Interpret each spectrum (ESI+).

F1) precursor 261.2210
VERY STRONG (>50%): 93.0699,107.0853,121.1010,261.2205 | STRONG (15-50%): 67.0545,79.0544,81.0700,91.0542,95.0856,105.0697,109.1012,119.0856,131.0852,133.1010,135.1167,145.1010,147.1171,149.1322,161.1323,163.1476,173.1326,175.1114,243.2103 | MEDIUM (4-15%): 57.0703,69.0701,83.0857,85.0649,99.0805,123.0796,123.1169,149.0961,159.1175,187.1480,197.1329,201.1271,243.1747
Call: Ion formula C18H29O+; adduct and structure open. It comes off at 356 s.
Fragment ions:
- 57.0703 C4H9+
- 67.0545 C5H7+
- 69.0701 C5H9+
- 79.0544 C6H7+
- 81.0700 C6H9+
- 83.0857 C6H11+
- 85.0649 C5H9O+
- 91.0542 C7H7+
- 93.0699 C7H9+
- 95.0856 C7H11+
- 99.0805 C6H11O+
- 105.0697 C8H9+
- 107.0853 C8H11+
- 109.1012 C8H13+
- 119.0856 C9H11+
- 121.1010 C9H13+
- 123.0796 C8H11O+
- 123.1169 C9H15+
- 131.0852 C10H11+
- 133.1010 C10H13+
- 135.1167 C10H15+
- 145.1010 C11H13+
- 147.1171 C11H15+
- 149.0961 C10H13O+
- 149.1322 C11H17+
- 159.1175 C12H15+
- 161.1323 C12H17+
- 163.1476 C12H19+ (C6H10O lost)
- 173.1326 C13H17+ (C5H12O lost)
- 175.1114 C12H15O+ (C6H14 lost)
- 187.1480 C14H19+ (C4H10O lost)
- 243.2103 C18H27+ (H2O lost)
- 261.2205 C18H29O+ precursor

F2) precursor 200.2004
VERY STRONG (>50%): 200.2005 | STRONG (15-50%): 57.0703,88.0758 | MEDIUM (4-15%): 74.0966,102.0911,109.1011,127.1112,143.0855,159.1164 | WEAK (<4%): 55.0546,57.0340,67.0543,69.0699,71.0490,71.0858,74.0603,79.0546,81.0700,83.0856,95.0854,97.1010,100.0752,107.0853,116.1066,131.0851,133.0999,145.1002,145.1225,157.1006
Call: Ion C12H26NO+, likely [M+H]+ of C12H25NO; structure open. Likely class: Fatty Acyls. It comes off at 359 s.
Chance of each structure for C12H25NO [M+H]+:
- Dodecanamide, CCCCCCCCCCCC(N)=O: 0.38
- N,N-Dimethyldecanamide, CCCCCCCCCC(=O)N(C)C: 0.06
- something else: 0.56
Fragment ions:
- 55.0546 C4H7+
- 57.0340 C3H5O+
- 57.0703 C4H9+
- 67.0543 C5H7+
- 69.0699 C5H9+
- 71.0490 C4H7O+
- 71.0858 C5H11+
- 74.0603 C3H8NO+
- 74.0966 C4H12N+
- 79.0546 C6H7+
- 81.0700 C6H9+
- 83.0856 C6H11+
- 88.0758 C4H10NO+
- 95.0854 C7H11+
- 97.1010 C7H13+
- 100.0752 C5H10NO+
- 102.0911 C5H12NO+ (C7H14 lost)
- 107.0853 C8H11+ (C4H15NO lost)
- 109.1011 C8H13+ (C4H13NO lost)
- 116.1066 C6H14NO+ (C6H12 lost)
- 127.1112 C8H15O+ (C4H11N lost)
- 200.2005 C12H26NO+ precursor

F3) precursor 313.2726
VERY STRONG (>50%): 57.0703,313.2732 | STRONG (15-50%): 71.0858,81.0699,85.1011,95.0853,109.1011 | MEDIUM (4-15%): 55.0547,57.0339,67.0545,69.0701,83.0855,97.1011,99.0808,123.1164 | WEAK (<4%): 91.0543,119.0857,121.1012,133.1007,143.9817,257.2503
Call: Ion formula C19H37O3+; adduct and structure open. Likely class: Glycerolipids. It comes off at 363 s.
Fragment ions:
- 55.0547 C4H7+
- 57.0339 C3H5O+
- 57.0703 C4H9+
- 67.0545 C5H7+
- 69.0701 C5H9+
- 71.0858 C5H11+
- 81.0699 C6H9+
- 83.0855 C6H11+
- 85.1011 C6H13+
- 91.0543 C7H7+
- 95.0853 C7H11+
- 97.1011 C7H13+
- 99.0808 C6H11O+
- 109.1011 C8H13+
- 119.0857 C9H11+
- 121.1012 C9H13+
- 123.1164 C9H15+
- 133.1007 C10H13+
- 313.2732 C19H37O3+ precursor

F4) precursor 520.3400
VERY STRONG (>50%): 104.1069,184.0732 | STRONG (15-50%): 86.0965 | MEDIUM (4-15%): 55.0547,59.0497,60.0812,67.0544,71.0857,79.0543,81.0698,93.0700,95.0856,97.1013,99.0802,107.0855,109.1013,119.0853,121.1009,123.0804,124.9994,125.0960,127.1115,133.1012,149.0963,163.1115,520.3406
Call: LPC 18:2, C26H50NO7P, [M+H]+; lysophosphatidylcholine by its class-specific fragments. The chain is known only by its carbons and double bonds. It comes off at 363 s.
Fragment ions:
- 55.0547 C4H7+
- 59.0497 C3H7O+
- 60.0812 C3H10N+
- 67.0544 C5H7+
- 71.0857 C5H11+
- 79.0543 C6H7+
- 81.0698 C6H9+
- 86.0965 C5H12N+
- 93.0700 C7H9+
- 95.0856 C7H11+
- 97.1013 C7H13+
- 99.0802 C6H11O+
- 104.1069 C5H14NO+
- 107.0855 C8H11+
- 109.1013 C8H13+
- 119.0853 C9H11+
- 121.1009 C9H13+
- 123.0804 C8H11O+
- 124.9994 C2H6O4P+
- 125.0960 C8H13O+
- 127.1115 C8H15O+
- 133.1012 C10H13+
- 149.0963 C10H13O+
- 163.1115 C11H15O+
- 184.0732 C5H15NO4P+
- 520.3406 C26H51NO7P+ precursor

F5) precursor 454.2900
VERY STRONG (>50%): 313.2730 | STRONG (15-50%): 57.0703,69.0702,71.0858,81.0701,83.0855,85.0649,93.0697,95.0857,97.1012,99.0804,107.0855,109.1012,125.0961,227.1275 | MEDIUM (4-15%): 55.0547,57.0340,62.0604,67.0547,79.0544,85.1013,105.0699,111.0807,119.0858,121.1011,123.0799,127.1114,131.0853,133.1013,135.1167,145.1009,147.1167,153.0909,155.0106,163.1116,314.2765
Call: Lipid: LPE 16:0 (C21H44NO7P, [M+H]+). The spectrum gives chain length, not branching or attachment site. It comes off at 364 s.
Fragment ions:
- 55.0547 C4H7+
- 57.0340 C3H5O+
- 57.0703 C4H9+
- 62.0604 C2H8NO+
- 67.0547 C5H7+
- 69.0702 C5H9+
- 71.0858 C5H11+
- 79.0544 C6H7+
- 81.0701 C6H9+
- 83.0855 C6H11+
- 85.0649 C5H9O+
- 85.1013 C6H13+
- 93.0697 C7H9+
- 95.0857 C7H11+
- 97.1012 C7H13+
- 99.0804 C6H11O+
- 105.0699 C8H9+
- 107.0855 C8H11+
- 109.1012 C8H13+
- 111.0807 C7H11O+
- 119.0858 C9H11+
- 121.1011 C9H13+
- 123.0799 C8H11O+
- 125.0961 C8H13O+
- 127.1114 C8H15O+
- 131.0853 C10H11+
- 133.1013 C10H13+
- 135.1167 C10H15+
- 145.1009 C11H13+
- 147.1167 C11H15+
- 153.0909 C9H13O2+
- 155.0106 C3H8O5P+
- 163.1116 C11H15O+
- 227.1275 C12H19O4+
- 313.2730 C19H37O3+

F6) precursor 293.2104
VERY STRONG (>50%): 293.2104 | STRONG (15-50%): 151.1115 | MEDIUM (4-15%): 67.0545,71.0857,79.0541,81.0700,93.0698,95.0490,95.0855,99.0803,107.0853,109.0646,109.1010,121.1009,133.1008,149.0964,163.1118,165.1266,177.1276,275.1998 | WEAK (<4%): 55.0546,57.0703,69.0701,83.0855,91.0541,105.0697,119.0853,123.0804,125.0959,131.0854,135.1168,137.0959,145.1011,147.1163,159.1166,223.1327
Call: Ion formula C18H29O3+; adduct and structure open. It comes off at 366 s.
Fragment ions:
- 55.0546 C4H7+
- 57.0703 C4H9+
- 67.0545 C5H7+
- 69.0701 C5H9+
- 71.0857 C5H11+
- 79.0541 C6H7+
- 81.0700 C6H9+
- 83.0855 C6H11+
- 91.0541 C7H7+
- 93.0698 C7H9+
- 95.0490 C6H7O+
- 95.0855 C7H11+
- 99.0803 C6H11O+
- 105.0697 C8H9+
- 107.0853 C8H11+
- 109.0646 C7H9O+
- 109.1010 C8H13+
- 119.0853 C9H11+
- 121.1009 C9H13+
- 123.0804 C8H11O+
- 125.0959 C8H13O+
- 131.0854 C10H11+
- 133.1008 C10H13+
- 135.1168 C10H15+
- 137.0959 C9H13O+
- 145.1011 C11H13+
- 147.1163 C11H15+
- 149.0964 C10H13O+
- 151.1115 C10H15O+
- 159.1166 C12H15+
- 163.1118 C11H15O+
- 165.1266 C11H17O+
- 177.1276 C12H17O+
- 223.1327 C13H19O3+ (C5H10 lost)
- 275.1998 C18H27O2+ (H2O lost)
- 293.2104 C18H29O3+ precursor

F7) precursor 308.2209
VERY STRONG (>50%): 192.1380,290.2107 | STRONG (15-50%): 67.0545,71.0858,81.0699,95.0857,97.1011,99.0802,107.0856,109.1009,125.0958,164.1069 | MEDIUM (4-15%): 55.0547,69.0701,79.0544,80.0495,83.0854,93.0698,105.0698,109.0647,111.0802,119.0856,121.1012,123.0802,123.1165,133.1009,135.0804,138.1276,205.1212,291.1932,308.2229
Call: Ion formula C18H30NO3+; adduct and structure open. It comes off at 366 s.
Fragment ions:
- 55.0547 C4H7+
- 67.0545 C5H7+
- 69.0701 C5H9+
- 71.0858 C5H11+
- 79.0544 C6H7+
- 80.0495 C5H6N+
- 81.0699 C6H9+
- 83.0854 C6H11+
- 93.0698 C7H9+
- 95.0857 C7H11+
- 97.1011 C7H13+
- 99.0802 C6H11O+
- 105.0698 C8H9+
- 107.0856 C8H11+
- 109.0647 C7H9O+
- 109.1009 C8H13+
- 111.0802 C7H11O+
- 119.0856 C9H11+
- 121.1012 C9H13+
- 123.0802 C8H11O+
- 123.1165 C9H15+
- 125.0958 C8H13O+
- 133.1009 C10H13+
- 135.0804 C9H11O+
- 138.1276 C9H16N+
- 164.1069 C10H14NO+
- 192.1380 C12H18NO+
- 290.2107 C18H28NO2+ (H2O lost)
- 308.2229 C18H30NO3+ precursor

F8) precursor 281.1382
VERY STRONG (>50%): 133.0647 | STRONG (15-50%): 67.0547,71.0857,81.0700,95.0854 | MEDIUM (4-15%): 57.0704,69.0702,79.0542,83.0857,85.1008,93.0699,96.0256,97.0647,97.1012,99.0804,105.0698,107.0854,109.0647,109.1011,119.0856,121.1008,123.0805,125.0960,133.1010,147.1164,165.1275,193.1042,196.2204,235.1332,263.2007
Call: Ion C15H21O5+, likely [M+H]+ of C15H20O5; structure open. It comes off at 368 s.
Fragment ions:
- 57.0704 C4H9+
- 67.0547 C5H7+
- 69.0702 C5H9+
- 71.0857 C5H11+
- 79.0542 C6H7+
- 81.0700 C6H9+
- 83.0857 C6H11+
- 85.1008 C6H13+
- 93.0699 C7H9+
- 95.0854 C7H11+
- 97.0647 C6H9O+
- 97.1012 C7H13+
- 99.0804 C6H11O+
- 105.0698 C8H9+
- 107.0854 C8H11+
- 109.0647 C7H9O+
- 109.1011 C8H13+
- 119.0856 C9H11+
- 121.1008 C9H13+
- 123.0805 C8H11O+
- 125.0960 C8H13O+
- 133.0647 C9H9O+
- 133.1010 C10H13+
- 147.1164 C11H15+
- 165.1275 C11H17O+
- 235.1332 C14H19O3+ (CH2O2 lost)

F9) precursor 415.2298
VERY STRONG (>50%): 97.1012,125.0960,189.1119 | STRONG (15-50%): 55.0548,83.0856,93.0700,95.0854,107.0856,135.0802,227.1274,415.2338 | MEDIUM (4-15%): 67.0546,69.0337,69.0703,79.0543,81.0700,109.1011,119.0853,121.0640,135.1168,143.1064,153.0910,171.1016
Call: Ion formula C21H35O8+; adduct and structure open. It comes off at 370 s.
Fragment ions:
- 55.0548 C4H7+
- 67.0546 C5H7+
- 69.0337 C4H5O+
- 69.0703 C5H9+
- 79.0543 C6H7+
- 81.0700 C6H9+
- 83.0856 C6H11+
- 93.0700 C7H9+
- 95.0854 C7H11+
- 97.1012 C7H13+
- 107.0856 C8H11+
- 109.1011 C8H13+
- 119.0853 C9H11+
- 121.0640 C8H9O+
- 125.0960 C8H13O+
- 135.0802 C9H11O+
- 135.1168 C10H15+
- 143.1064 C8H15O2+
- 153.0910 C9H13O2+
- 171.1016 C9H15O3+
- 189.1119 C9H17O4+
- 227.1274 C12H19O4+
- 415.2338 C21H35O8+ precursor

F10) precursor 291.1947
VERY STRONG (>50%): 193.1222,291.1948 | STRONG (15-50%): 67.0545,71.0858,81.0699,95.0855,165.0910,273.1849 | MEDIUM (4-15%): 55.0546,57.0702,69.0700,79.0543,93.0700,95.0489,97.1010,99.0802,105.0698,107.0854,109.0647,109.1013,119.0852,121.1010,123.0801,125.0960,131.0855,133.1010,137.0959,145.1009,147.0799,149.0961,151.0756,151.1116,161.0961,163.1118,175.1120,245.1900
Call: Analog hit: FA 18:3;O | [M+H-H2O]+ | delta +13.9793 | +O -H2. Ion formula C18H27O3+. Treat the relationship as a lead only. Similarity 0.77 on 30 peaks. It comes off at 371 s.
Fragment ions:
- 55.0546 C4H7+
- 57.0702 C4H9+
- 67.0545 C5H7+
- 69.0700 C5H9+
- 71.0858 C5H11+
- 79.0543 C6H7+
- 81.0699 C6H9+
- 93.0700 C7H9+
- 95.0489 C6H7O+
- 95.0855 C7H11+
- 97.1010 C7H13+
- 99.0802 C6H11O+
- 105.0698 C8H9+
- 107.0854 C8H11+
- 109.0647 C7H9O+
- 109.1013 C8H13+
- 119.0852 C9H11+
- 121.1010 C9H13+
- 123.0801 C8H11O+
- 131.0855 C10H11+
- 133.1010 C10H13+
- 137.0959 C9H13O+
- 145.1009 C11H13+
- 147.0799 C10H11O+
- 149.0961 C10H13O+
- 151.1116 C10H15O+
- 161.0961 C11H13O+
- 163.1118 C11H15O+
- 165.0910 C10H13O2+
- 175.1120 C12H15O+
- 193.1222 C12H17O2+ (C6H10O lost)
- 273.1849 C18H25O2+ (H2O lost)
- 291.1948 C18H27O3+ precursor

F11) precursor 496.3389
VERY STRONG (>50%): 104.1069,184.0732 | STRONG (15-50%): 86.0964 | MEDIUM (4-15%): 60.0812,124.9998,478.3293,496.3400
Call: LPC 16:0, C24H50NO7P, [M+H]+; lysophosphatidylcholine by its class-specific fragments. It comes off at 371 s.
Fragment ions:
- 60.0812 C3H10N+
- 86.0964 C5H12N+
- 104.1069 C5H14NO+
- 124.9998 C2H6O4P+
- 184.0732 C5H15NO4P+
- 478.3293 C24H49NO6P+ (H2O lost)
- 496.3400 C24H51NO7P+ precursor

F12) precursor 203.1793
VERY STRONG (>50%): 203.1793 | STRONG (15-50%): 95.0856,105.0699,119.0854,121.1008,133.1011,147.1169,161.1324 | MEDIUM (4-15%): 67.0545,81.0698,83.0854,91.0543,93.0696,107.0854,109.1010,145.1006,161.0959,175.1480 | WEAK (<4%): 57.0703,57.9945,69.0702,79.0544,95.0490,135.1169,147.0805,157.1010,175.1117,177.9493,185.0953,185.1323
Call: Ion formula C15H23+; adduct and structure open. It comes off at 376 s.
Fragment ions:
- 57.0703 C4H9+
- 67.0545 C5H7+
- 69.0702 C5H9+
- 79.0544 C6H7+
- 81.0698 C6H9+
- 83.0854 C6H11+
- 91.0543 C7H7+
- 93.0696 C7H9+
- 95.0856 C7H11+
- 105.0699 C8H9+ (C7H14 lost)
- 107.0854 C8H11+ (C7H12 lost)
- 109.1010 C8H13+ (C7H10 lost)
- 119.0854 C9H11+ (C6H12 lost)
- 121.1008 C9H13+ (C6H10 lost)
- 133.1011 C10H13+ (C5H10 lost)
- 135.1169 C10H15+ (C5H8 lost)
- 145.1006 C11H13+ (C4H10 lost)
- 147.1169 C11H15+ (C4H8 lost)
- 161.1324 C12H17+ (C3H6 lost)
- 175.1480 C13H19+ (C2H4 lost)
- 203.1793 C15H23+ precursor

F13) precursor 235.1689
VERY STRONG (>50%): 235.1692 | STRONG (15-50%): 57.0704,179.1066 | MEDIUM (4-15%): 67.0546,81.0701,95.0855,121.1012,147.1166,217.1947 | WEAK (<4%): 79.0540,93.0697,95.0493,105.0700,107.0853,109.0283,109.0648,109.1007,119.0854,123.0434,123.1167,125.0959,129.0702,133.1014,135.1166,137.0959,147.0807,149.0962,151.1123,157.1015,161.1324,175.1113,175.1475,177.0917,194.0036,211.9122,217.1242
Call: Ion C15H23O2+, likely [M+H]+ of C15H22O2; structure open. It comes off at 379 s.
Chance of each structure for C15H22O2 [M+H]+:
- 3,5-Ditert-butyl-4-hydroxybenzaldehyde, CC(C)(C)c1cc(C=O)cc(C(C)(C)C)c1O: 0.22
- 3,5-Di-tert-butylsalicylaldehyde, CC(C)(C)c1cc(C=O)c(O)c(C(C)(C)C)c1: 0.13
- 3,5-Di-tert-butylbenzoic acid, CC(C)(C)c1cc(C(=O)O)cc(C(C)(C)C)c1: 0.04
- something else: 0.61
Fragment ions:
- 57.0704 C4H9+
- 67.0546 C5H7+
- 79.0540 C6H7+
- 81.0701 C6H9+
- 93.0697 C7H9+
- 95.0493 C6H7O+
- 95.0855 C7H11+
- 105.0700 C8H9+
- 107.0853 C8H11+
- 109.0283 C6H5O2+
- 109.0648 C7H9O+
- 109.1007 C8H13+
- 119.0854 C9H11+
- 121.1012 C9H13+
- 123.0434 C7H7O2+
- 123.1167 C9H15+
- 125.0959 C8H13O+
- 129.0702 C10H9+
- 133.1014 C10H13+
- 135.1166 C10H15+
- 137.0959 C9H13O+ (C6H10O lost)
- 147.0807 C10H11O+ (C5H12O lost)
- 147.1166 C11H15+ (C4H8O2 lost)
- 149.0962 C10H13O+ (C5H10O lost)
- 151.1123 C10H15O+ (C5H8O lost)
- 157.1015 C12H13+ (C3H10O2 lost)
- 161.1324 C12H17+ (C3H6O2 lost)
- 175.1113 C12H15O+ (C3H8O lost)
- 175.1475 C13H19+ (C2H4O2 lost)
- 177.0917 C11H13O2+ (C4H10 lost)
- 179.1066 C11H15O2+ (C4H8 lost)
- 235.1692 C15H23O2+ precursor

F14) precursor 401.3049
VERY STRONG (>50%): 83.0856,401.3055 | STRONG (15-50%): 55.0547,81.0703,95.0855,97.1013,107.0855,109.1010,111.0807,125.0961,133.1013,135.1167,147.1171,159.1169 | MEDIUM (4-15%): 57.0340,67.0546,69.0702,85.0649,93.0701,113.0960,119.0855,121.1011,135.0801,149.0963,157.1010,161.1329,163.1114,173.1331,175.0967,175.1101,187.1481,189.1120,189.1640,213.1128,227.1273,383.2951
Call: Ion formula probably C26H41O3+. It comes off at 380 s.
Fragment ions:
- 55.0547 C4H7+
- 57.0340 C3H5O+
- 67.0546 C5H7+
- 69.0702 C5H9+
- 81.0703 C6H9+
- 83.0856 C6H11+
- 85.0649 C5H9O+
- 93.0701 C7H9+
- 95.0855 C7H11+
- 97.1013 C7H13+
- 107.0855 C8H11+
- 109.1010 C8H13+
- 111.0807 C7H11O+
- 113.0960 C7H13O+
- 119.0855 C9H11+
- 121.1011 C9H13+
- 125.0961 C8H13O+
- 133.1013 C10H13+
- 135.0801 C9H11O+
- 135.1167 C10H15+
- 147.1171 C11H15+
- 149.0963 C10H13O+
- 157.1010 C12H13+
- 159.1169 C12H15+
- 161.1329 C12H17+
- 163.1114 C11H15O+
- 173.1331 C13H17+
- 187.1481 C14H19+
- 189.1640 C14H21+
- 383.2951 C26H39O2+ (H2O lost)
- 401.3055 C26H41O3+ precursor

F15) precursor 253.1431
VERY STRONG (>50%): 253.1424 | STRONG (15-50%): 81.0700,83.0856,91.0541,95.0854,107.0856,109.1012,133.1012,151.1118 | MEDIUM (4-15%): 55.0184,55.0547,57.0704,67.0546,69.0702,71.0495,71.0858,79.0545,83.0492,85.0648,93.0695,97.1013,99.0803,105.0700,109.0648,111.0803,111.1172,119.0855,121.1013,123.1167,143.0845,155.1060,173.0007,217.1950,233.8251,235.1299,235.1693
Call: Ion formula C14H21O4+; adduct and structure open. It comes off at 381 s.
Fragment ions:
- 55.0184 C3H3O+
- 55.0547 C4H7+
- 57.0704 C4H9+
- 67.0546 C5H7+
- 69.0702 C5H9+
- 71.0495 C4H7O+
- 71.0858 C5H11+
- 79.0545 C6H7+
- 81.0700 C6H9+
- 83.0492 C5H7O+
- 83.0856 C6H11+
- 85.0648 C5H9O+
- 91.0541 C7H7+
- 93.0695 C7H9+
- 95.0854 C7H11+
- 97.1013 C7H13+
- 99.0803 C6H11O+
- 105.0700 C8H9+
- 107.0856 C8H11+
- 109.0648 C7H9O+
- 109.1012 C8H13+
- 111.0803 C7H11O+
- 111.1172 C8H15+
- 119.0855 C9H11+
- 121.1013 C9H13+
- 123.1167 C9H15+
- 133.1012 C10H13+
- 143.0845 C11H11+
- 151.1118 C10H15O+
- 155.1060 C9H15O2+ (C5H6O2 lost)
- 253.1424 C14H21O4+ precursor

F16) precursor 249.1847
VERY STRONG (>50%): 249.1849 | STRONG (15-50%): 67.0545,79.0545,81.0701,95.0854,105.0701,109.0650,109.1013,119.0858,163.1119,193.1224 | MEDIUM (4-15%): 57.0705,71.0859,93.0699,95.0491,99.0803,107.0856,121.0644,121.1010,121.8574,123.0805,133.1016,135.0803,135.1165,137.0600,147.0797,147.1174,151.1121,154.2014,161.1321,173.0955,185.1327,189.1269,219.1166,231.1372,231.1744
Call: Ion C16H25O2+, likely [M+H]+ of C16H24O2; structure open. It comes off at 382 s.
Chance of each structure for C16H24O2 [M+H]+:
- 3',5'-Bis(tert-butyl)-4'-hydroxyacetophenone, CC(=O)c1cc(C(C)(C)C)c(O)c(C(C)(C)C)c1: 0.21
- 1-(3,5-ditert-butyl-2-hydroxyphenyl)ethanone, CC(=O)c1cc(C(C)(C)C)cc(C(C)(C)C)c1O: 0.05
- something else: 0.74
Fragment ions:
- 57.0705 C4H9+
- 67.0545 C5H7+
- 71.0859 C5H11+
- 79.0545 C6H7+
- 81.0701 C6H9+
- 93.0699 C7H9+
- 95.0491 C6H7O+
- 95.0854 C7H11+
- 99.0803 C6H11O+
- 105.0701 C8H9+
- 107.0856 C8H11+
- 109.0650 C7H9O+
- 109.1013 C8H13+
- 119.0858 C9H11+
- 121.0644 C8H9O+
- 121.1010 C9H13+
- 123.0805 C8H11O+
- 133.1016 C10H13+
- 135.0803 C9H11O+
- 135.1165 C10H15+
- 137.0600 C8H9O2+
- 147.0797 C10H11O+
- 147.1174 C11H15+
- 151.1121 C10H15O+ (C6H10O lost)
- 161.1321 C12H17+ (C4H8O2 lost)
- 163.1119 C11H15O+ (C5H10O lost)
- 185.1327 C14H17+ (C2H8O2 lost)
- 189.1269 C13H17O+ (C3H8O lost)
- 193.1224 C12H17O2+ (C4H8 lost)
- 231.1744 C16H23O+ (H2O lost)
- 249.1849 C16H25O2+ precursor

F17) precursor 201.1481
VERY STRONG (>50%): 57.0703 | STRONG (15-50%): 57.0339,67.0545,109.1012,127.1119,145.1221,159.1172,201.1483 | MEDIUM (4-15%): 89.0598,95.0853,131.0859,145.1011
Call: Ion formula C11H21O3+; adduct and structure open. It comes off at 388 s.
Fragment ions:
- 57.0339 C3H5O+
- 57.0703 C4H9+
- 67.0545 C5H7+
- 95.0853 C7H11+
- 109.1012 C8H13+ (C3H8O3 lost)
- 127.1119 C8H15O+ (C3H6O2 lost)
- 131.0859 C10H11+ (CH10O3 lost)
- 145.1221 C8H17O2+ (C3H4O lost)
- 201.1483 C11H21O3+ precursor

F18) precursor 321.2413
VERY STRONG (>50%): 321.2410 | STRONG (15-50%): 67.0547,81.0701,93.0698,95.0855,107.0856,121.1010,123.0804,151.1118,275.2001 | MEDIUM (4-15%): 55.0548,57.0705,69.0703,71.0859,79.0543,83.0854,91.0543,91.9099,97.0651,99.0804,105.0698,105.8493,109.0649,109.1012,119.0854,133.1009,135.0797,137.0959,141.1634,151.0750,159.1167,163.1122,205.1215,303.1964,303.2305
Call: Ion formula C20H33O3+; adduct and structure open. It comes off at 389 s.
Fragment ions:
- 55.0548 C4H7+
- 57.0705 C4H9+
- 67.0547 C5H7+
- 69.0703 C5H9+
- 71.0859 C5H11+
- 79.0543 C6H7+
- 81.0701 C6H9+
- 83.0854 C6H11+
- 91.0543 C7H7+
- 93.0698 C7H9+
- 95.0855 C7H11+
- 97.0651 C6H9O+
- 99.0804 C6H11O+
- 105.0698 C8H9+
- 107.0856 C8H11+
- 109.0649 C7H9O+
- 109.1012 C8H13+
- 119.0854 C9H11+
- 121.1010 C9H13+
- 123.0804 C8H11O+
- 133.1009 C10H13+
- 135.0797 C9H11O+
- 137.0959 C9H13O+
- 141.1634 C10H21+
- 151.0750 C9H11O2+
- 151.1118 C10H15O+
- 159.1167 C12H15+
- 163.1122 C11H15O+
- 205.1215 C13H17O2+
- 275.2001 C18H27O2+ (C2H6O lost)
- 321.2410 C20H33O3+ precursor

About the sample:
Species: Homo sapiens
Acquired on: Q Exactive
Study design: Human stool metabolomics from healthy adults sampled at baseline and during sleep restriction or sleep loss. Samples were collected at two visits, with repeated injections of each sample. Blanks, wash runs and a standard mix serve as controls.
Sample metadata: method: C18 reverse phase, positive mode, Q Exactive; extract: ethanol-water (9:1); treatment: sleep restriction/sleep loss; time: visit 2; material: stool
Study: ONR Primary - Stool
Accession: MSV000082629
